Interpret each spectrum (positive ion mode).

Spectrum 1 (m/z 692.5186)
strong (>30%): 552.5036 551.5026 [C35H67O4+]
medium (5-30%): 692.5250 [C37H75NO8P+ precursor] 553.5012 549.4921 528.4698 489.3513 443.4278 435.7812 374.4231 324.0016 313.2699 295.2656 283.2902 282.2807 177.1046 169.1907 137.1348 134.9993 123.1118 95.0872 73.0329
Annotation: Composition C37H75NO8P+; not identified further. Class: Glycerophospholipids. Retention time: 7.0 min.

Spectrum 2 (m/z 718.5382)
strong (>30%): 578.5231 577.5182 [C37H69O4+]
medium (5-30%): 718.5359 [C39H77NO8P+ precursor] 716.5214 579.5284 575.5020 [C37H67O4+] 308.3017 265.2535 [C18H33O+] 239.2383 109.1000
weak (<5%): 715.4952 576.5124 [C33H71NO4P+] 533.1419 347.9708 193.1945 [C14H25+] 191.1452
Annotation: Composition C39H77NO8P+; not identified further. Class: Glycerophospholipids. Retention time: 10.7 min.

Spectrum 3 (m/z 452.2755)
strong (>30%): 311.2583 [C19H35O3+]
medium (5-30%): 312.2615
Annotation: Composition C21H43NO7P+; not identified further. Class: Glycerophospholipids. Retention time: 3.9 min.

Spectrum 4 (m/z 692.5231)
strong (>30%): 552.5077 551.5042 [C35H67O4+]
medium (5-30%): 692.5192 [C37H75NO8P+ precursor] 553.5076 549.4974 313.2701 123.1178 [C9H15+] 95.0845 [C7H11+]
weak (<5%): 652.4590 557.5048 [C34H70O3P+] 454.3007 314.2733 282.2755
Annotation: Composition C37H75NO8P+; not identified further. Class: Glycerophospholipids. Retention time: 9.1 min.

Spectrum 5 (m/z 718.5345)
strong (>30%): 718.5379 [C39H77NO8P+ precursor] 578.5193 577.5182 [C37H69O4+]
medium (5-30%): 715.5251 714.5039 579.5284 308.2934 [C20H38NO+]
weak (<5%): 578.6163 313.2742 [C19H37O3+] 282.2898 265.2507
Annotation: Composition C39H77NO8P+; not identified further. Class: Glycerophospholipids. Retention time: 6.5 min.

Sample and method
Species: Pseudomonas
Acquired on: maXis
Preparation in this study: Bacterial cultures extracted with ethyl acetate or methanol; LC-MS on a maXis qTOF.
Extract: methanol
Study: Pseudomonas Isolates HumanLung CF
MassIVE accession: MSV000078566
